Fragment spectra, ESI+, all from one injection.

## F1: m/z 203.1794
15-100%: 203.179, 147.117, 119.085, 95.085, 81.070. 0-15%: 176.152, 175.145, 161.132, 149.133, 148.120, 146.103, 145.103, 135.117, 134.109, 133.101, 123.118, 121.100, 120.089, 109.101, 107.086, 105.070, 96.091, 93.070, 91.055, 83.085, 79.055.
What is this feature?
The ion is C15H23+. Elutes at 8.4 min.
Assigned peaks: 81.070 = C6H9+; 83.085 = C6H11+; 91.055 = C7H7+; 93.070 = C7H9+; 95.085 = C7H11+; 105.070 = C8H9+ loss of C7H14; 107.086 = C8H11+ loss of C7H12; 109.101 = C8H13+ loss of C7H10; 119.085 = C9H11+ loss of C6H12; 121.100 = C9H13+ loss of C6H10; 133.101 = C10H13+ loss of C5H10; 135.117 = C10H15+ loss of C5H8; 147.117 = C11H15+ loss of C4H8; 149.133 = C11H17+ loss of C4H6; 161.132 = C12H17+ loss of C3H6; 203.179 = precursor

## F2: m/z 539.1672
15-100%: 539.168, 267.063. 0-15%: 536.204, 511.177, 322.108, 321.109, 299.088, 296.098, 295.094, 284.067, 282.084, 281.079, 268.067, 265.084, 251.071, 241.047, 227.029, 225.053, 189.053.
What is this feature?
Ion C30H28NaO8+, likely [M+Na]+ of C30H28O8; structure open. Elutes at 7.4 min.
Assigned peaks: 189.053 = C9H10NaO3+; 241.047 = C12H10NaO4+; 265.084 = C15H14NaO3+; 267.063 = C14H12NaO4+; 281.079 = C15H14NaO4+; 295.094 = C16H16NaO4+; 321.109 = C18H18NaO4+; 539.168 = precursor

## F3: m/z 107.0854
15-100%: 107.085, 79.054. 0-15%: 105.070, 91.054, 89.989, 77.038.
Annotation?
The ion is C8H11+. Elutes at 7.9 min.
Assigned peaks: 77.038 = C6H5+ loss of C2H6; 79.054 = C6H7+ loss of C2H4; 91.054 = C7H7+ loss of CH4; 107.085 = precursor

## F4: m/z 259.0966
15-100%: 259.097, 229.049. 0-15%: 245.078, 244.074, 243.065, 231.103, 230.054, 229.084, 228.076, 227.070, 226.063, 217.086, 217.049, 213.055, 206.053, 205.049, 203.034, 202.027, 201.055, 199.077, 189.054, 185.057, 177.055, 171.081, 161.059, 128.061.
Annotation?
Ion C15H15O4+, likely [M+H]+ of C15H14O4; structure open. Class: Coumarins and derivatives. Elutes at 7.4 min.
Assigned peaks: 161.059 = C10H9O2+ loss of C5H6O2; 171.081 = C12H11O+ loss of C3H4O3; 177.055 = C10H9O3+ loss of C5H6O; 189.054 = C11H9O3+ loss of C4H6O; 203.034 = C11H7O4+ loss of C4H8; 205.049 = C11H9O4+ loss of C4H6; 217.049 = C12H9O4+ loss of C3H6; 227.070 = C14H11O3+ loss of CH4O; 229.049 = C13H9O4+ loss of C2H6; 243.065 = C14H11O4+ loss of CH4; 259.097 = precursor
Possible structures for C15H14O4 [M+H]+ (probability): Xanthoxyletin, COc1c2c(cc3oc(=O)ccc13)OC(C)(C)C=C2, p=0.24; 5-Methoxyseselin, COc1cc2c(c3oc(=O)ccc13)C=CC(C)(C)O2, p=0.07; not listed, p=0.69

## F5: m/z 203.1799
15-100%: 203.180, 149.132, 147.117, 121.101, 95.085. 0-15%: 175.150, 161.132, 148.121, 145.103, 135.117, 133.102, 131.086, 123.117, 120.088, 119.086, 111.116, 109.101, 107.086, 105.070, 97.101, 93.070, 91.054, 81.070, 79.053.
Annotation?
The ion is C15H23+. Elutes at 7.7 min.
Assigned peaks: 81.070 = C6H9+; 91.054 = C7H7+; 93.070 = C7H9+; 95.085 = C7H11+; 97.101 = C7H13+; 105.070 = C8H9+ loss of C7H14; 107.086 = C8H11+ loss of C7H12; 109.101 = C8H13+ loss of C7H10; 111.116 = C8H15+ loss of C7H8; 119.086 = C9H11+ loss of C6H12; 121.101 = C9H13+ loss of C6H10; 123.117 = C9H15+ loss of C6H8; 131.086 = C10H11+ loss of C5H12; 133.102 = C10H13+ loss of C5H10; 135.117 = C10H15+ loss of C5H8; 147.117 = C11H15+ loss of C4H8; 149.132 = C11H17+ loss of C4H6; 161.132 = C12H17+ loss of C3H6; 203.180 = precursor

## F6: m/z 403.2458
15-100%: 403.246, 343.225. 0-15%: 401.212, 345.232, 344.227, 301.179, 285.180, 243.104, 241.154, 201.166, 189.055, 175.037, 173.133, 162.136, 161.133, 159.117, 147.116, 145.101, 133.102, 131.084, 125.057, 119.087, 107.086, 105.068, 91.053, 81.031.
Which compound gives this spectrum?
Ion C22H36NaO5+, likely [M+Na]+ of C22H36O5; structure open. Class: Prenol lipids. Elutes at 7.5 min.
Assigned peaks: 81.031 = C3H6NaO+; 125.057 = C5H10NaO2+; 145.101 = C11H13+; 147.116 = C11H15+; 159.117 = C12H15+; 161.133 = C12H17+; 173.133 = C13H17+; 175.037 = C8H8NaO3+; 189.055 = C11H9O3+; 301.179 = C19H25O3+; 403.246 = precursor

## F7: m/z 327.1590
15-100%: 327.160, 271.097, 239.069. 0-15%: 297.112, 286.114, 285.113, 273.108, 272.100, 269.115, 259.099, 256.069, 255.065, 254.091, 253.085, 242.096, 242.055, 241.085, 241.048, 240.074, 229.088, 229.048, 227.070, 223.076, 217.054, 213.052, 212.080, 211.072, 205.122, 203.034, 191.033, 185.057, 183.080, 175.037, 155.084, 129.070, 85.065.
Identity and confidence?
Ion C20H23O4+, likely [M+H]+ of C20H22O4; structure open. Elutes at 8.2 min.
Assigned peaks: 85.065 = C5H9O+; 129.070 = C10H9+; 183.080 = C13H11O+; 191.033 = C10H7O4+; 203.034 = C11H7O4+; 205.122 = C13H17O2+; 223.076 = C15H11O2+; 227.070 = C14H11O3+; 229.048 = C13H9O4+ loss of C7H14; 239.069 = C15H11O3+ loss of C5H12O; 241.048 = C14H9O4+ loss of C6H14; 241.085 = C15H13O3+ loss of C5H10O; 253.085 = C16H13O3+ loss of C4H10O; 255.065 = C15H11O4+ loss of C5H12; 271.097 = C16H15O4+ loss of C4H8; 285.113 = C17H17O4+ loss of C3H6; 297.112 = C18H17O4+ loss of C2H6; 327.160 = precursor
Possible structures for C20H22O4 [M+H]+ (probability): Dentatin, C=CC(C)(C)c1c2c(c(OC)c3ccc(=O)oc13)C=CC(C)(C)O2, p=0.29; C=CC(C)(C)c1c(OC)c2c(c3ccc(=O)oc13)OC(C)(C)C=C2, p=0.17; not listed, p=0.54

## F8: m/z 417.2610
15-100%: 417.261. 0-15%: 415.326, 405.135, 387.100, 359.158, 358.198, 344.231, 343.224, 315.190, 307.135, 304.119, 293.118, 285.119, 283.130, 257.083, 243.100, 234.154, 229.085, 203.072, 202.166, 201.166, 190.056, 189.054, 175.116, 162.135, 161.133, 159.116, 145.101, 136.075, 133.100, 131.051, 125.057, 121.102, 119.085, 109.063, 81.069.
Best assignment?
The ion is C23H38NaO5+. Elutes at 8.2 min.
Assigned peaks: 81.069 = C6H9+; 109.063 = C5H10NaO+; 119.085 = C9H11+; 125.057 = C5H10NaO2+; 133.100 = C10H13+; 145.101 = C11H13+; 159.116 = C12H15+; 161.133 = C12H17+; 189.054 = C11H9O3+; 243.100 = C13H16NaO3+; 343.224 = C20H32NaO3+ loss of C3H6O2; 417.261 = precursor

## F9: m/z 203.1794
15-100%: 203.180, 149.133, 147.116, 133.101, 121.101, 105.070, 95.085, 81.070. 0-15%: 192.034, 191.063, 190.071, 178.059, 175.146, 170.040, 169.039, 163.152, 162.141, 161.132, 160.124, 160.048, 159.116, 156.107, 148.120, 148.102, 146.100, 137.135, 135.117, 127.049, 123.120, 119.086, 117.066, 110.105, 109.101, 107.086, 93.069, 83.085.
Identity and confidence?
The ion is C15H23+. Elutes at 8.1 min.
Assigned peaks: 81.070 = C6H9+; 83.085 = C6H11+; 93.069 = C7H9+; 95.085 = C7H11+; 105.070 = C8H9+ loss of C7H14; 107.086 = C8H11+ loss of C7H12; 109.101 = C8H13+ loss of C7H10; 119.086 = C9H11+ loss of C6H12; 121.101 = C9H13+ loss of C6H10; 133.101 = C10H13+ loss of C5H10; 135.117 = C10H15+ loss of C5H8; 147.116 = C11H15+ loss of C4H8; 149.133 = C11H17+ loss of C4H6; 159.116 = C12H15+ loss of C3H8; 161.132 = C12H17+ loss of C3H6; 203.180 = precursor

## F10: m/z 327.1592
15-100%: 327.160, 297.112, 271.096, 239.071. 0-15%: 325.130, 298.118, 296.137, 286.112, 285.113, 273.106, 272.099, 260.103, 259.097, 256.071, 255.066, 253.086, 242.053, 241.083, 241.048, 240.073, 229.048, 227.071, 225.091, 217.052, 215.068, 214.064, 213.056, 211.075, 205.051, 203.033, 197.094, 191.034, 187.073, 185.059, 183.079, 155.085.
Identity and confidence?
Ion C20H23O4+, likely [M+H]+ of C20H22O4; structure open. Elutes at 8.4 min.
Assigned peaks: 155.085 = C12H11+; 185.059 = C12H9O2+; 191.034 = C10H7O4+; 203.033 = C11H7O4+; 211.075 = C14H11O2+; 225.091 = C15H13O2+; 227.071 = C14H11O3+; 239.071 = C15H11O3+ loss of C5H12O; 241.048 = C14H9O4+ loss of C6H14; 253.086 = C16H13O3+ loss of C4H10O; 259.097 = C15H15O4+ loss of C5H8; 271.096 = C16H15O4+ loss of C4H8; 297.112 = C18H17O4+ loss of C2H6; 327.160 = precursor
Possible structures for C20H22O4 [M+H]+ (probability): Dentatin, C=CC(C)(C)c1c2c(c(OC)c3ccc(=O)oc13)C=CC(C)(C)O2, p=0.29; C=CC(C)(C)c1c(OC)c2c(c3ccc(=O)oc13)OC(C)(C)C=C2, p=0.17; not listed, p=0.54

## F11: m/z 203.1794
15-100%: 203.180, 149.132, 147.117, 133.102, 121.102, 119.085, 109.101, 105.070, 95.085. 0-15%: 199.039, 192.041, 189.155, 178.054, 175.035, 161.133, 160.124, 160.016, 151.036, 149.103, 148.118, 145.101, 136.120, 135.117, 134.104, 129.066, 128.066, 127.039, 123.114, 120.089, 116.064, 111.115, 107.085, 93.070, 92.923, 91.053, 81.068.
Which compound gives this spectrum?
The ion is C15H23+. Elutes at 8.1 min.
Assigned peaks: 93.070 = C7H9+; 95.085 = C7H11+; 105.070 = C8H9+ loss of C7H14; 107.085 = C8H11+ loss of C7H12; 109.101 = C8H13+ loss of C7H10; 119.085 = C9H11+ loss of C6H12; 121.102 = C9H13+ loss of C6H10; 133.102 = C10H13+ loss of C5H10; 135.117 = C10H15+ loss of C5H8; 145.101 = C11H13+ loss of C4H10; 147.117 = C11H15+ loss of C4H8; 149.132 = C11H17+ loss of C4H6; 160.124 = C12H16+•; 203.180 = precursor

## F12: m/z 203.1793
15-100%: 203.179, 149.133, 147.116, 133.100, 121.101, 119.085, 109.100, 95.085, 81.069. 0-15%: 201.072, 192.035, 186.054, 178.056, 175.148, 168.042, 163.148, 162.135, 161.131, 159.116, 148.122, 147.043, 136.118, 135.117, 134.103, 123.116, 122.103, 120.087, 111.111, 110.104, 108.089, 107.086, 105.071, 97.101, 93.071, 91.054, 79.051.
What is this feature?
The ion is C15H23+. Elutes at 8.1 min.
Assigned peaks: 81.069 = C6H9+; 91.054 = C7H7+; 95.085 = C7H11+; 97.101 = C7H13+; 105.071 = C8H9+ loss of C7H14; 107.086 = C8H11+ loss of C7H12; 109.100 = C8H13+ loss of C7H10; 119.085 = C9H11+ loss of C6H12; 121.101 = C9H13+ loss of C6H10; 123.116 = C9H15+ loss of C6H8; 135.117 = C10H15+ loss of C5H8; 147.116 = C11H15+ loss of C4H8; 149.133 = C11H17+ loss of C4H6; 159.116 = C12H15+ loss of C3H8; 161.131 = C12H17+ loss of C3H6; 163.148 = C12H19+ loss of C3H4; 175.148 = C13H19+ loss of C2H4; 203.179 = precursor

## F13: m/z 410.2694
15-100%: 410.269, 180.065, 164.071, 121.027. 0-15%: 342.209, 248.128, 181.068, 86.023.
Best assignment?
Unknown. Elutes at 8.2 min.

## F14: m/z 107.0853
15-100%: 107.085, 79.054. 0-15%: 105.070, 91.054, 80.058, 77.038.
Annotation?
The ion is C8H11+. Elutes at 7.9 min.
Assigned peaks: 79.054 = C6H7+ loss of C2H4; 91.054 = C7H7+ loss of CH4; 107.085 = precursor

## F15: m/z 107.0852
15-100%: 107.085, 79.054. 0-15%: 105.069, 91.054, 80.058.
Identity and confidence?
The ion is C8H11+. Elutes at 7.9 min.
Assigned peaks: 79.054 = C6H7+ loss of C2H4; 91.054 = C7H7+ loss of CH4; 107.085 = precursor

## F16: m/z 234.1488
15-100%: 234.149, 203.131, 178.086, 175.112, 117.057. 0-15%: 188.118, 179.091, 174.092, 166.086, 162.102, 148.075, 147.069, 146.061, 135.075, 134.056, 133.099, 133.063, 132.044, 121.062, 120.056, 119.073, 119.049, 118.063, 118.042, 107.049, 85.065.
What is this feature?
The ion is C14H20NO2+. Elutes at 8.1 min.
Assigned peaks: 85.065 = C5H9O+; 107.049 = C7H7O+; 117.057 = C8H7N+•; 119.049 = C8H7O+; 148.075 = C9H10NO+ loss of C5H10O; 166.086 = C9H12NO2+ loss of C5H8; 174.092 = C11H12NO+ loss of C3H8O; 175.112 = C12H15O+ loss of C2H5NO; 178.086 = C10H12NO2+ loss of C4H8; 203.131 = C13H17NO+•; 234.149 = precursor

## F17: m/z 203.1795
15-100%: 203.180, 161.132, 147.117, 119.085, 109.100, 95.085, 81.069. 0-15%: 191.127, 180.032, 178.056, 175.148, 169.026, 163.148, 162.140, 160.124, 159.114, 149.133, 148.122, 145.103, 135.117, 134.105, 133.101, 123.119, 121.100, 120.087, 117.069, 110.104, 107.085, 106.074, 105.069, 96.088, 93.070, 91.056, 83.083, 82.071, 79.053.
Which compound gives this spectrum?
The ion is C15H23+. Elutes at 8.4 min.
Assigned peaks: 81.069 = C6H9+; 93.070 = C7H9+; 95.085 = C7H11+; 107.085 = C8H11+ loss of C7H12; 117.069 = C9H9+ loss of C6H14; 119.085 = C9H11+ loss of C6H12; 133.101 = C10H13+ loss of C5H10; 135.117 = C10H15+ loss of C5H8; 147.117 = C11H15+ loss of C4H8; 161.132 = C12H17+ loss of C3H6; 163.148 = C12H19+ loss of C3H4; 175.148 = C13H19+ loss of C2H4; 203.180 = precursor

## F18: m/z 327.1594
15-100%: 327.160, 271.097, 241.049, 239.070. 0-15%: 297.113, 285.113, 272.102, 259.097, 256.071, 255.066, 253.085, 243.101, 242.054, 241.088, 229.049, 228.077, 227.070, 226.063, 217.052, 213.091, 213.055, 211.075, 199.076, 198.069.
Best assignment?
Ion C20H23O4+, likely [M+H]+ of C20H22O4; structure open. Elutes at 8.2 min.
Assigned peaks: 211.075 = C14H11O2+; 213.055 = C13H9O3+; 213.091 = C14H13O2+; 239.070 = C15H11O3+ loss of C5H12O; 241.049 = C14H9O4+ loss of C6H14; 253.085 = C16H13O3+ loss of C4H10O; 255.066 = C15H11O4+ loss of C5H12; 259.097 = C15H15O4+ loss of C5H8; 271.097 = C16H15O4+ loss of C4H8; 285.113 = C17H17O4+ loss of C3H6; 327.160 = precursor
Possible structures for C20H22O4 [M+H]+ (probability): Dentatin, C=CC(C)(C)c1c2c(c(OC)c3ccc(=O)oc13)C=CC(C)(C)O2, p=0.29; C=CC(C)(C)c1c(OC)c2c(c3ccc(=O)oc13)OC(C)(C)C=C2, p=0.17; not listed, p=0.54

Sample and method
Source: Citrus sinensis
Instrument: maXis 4G
Preparation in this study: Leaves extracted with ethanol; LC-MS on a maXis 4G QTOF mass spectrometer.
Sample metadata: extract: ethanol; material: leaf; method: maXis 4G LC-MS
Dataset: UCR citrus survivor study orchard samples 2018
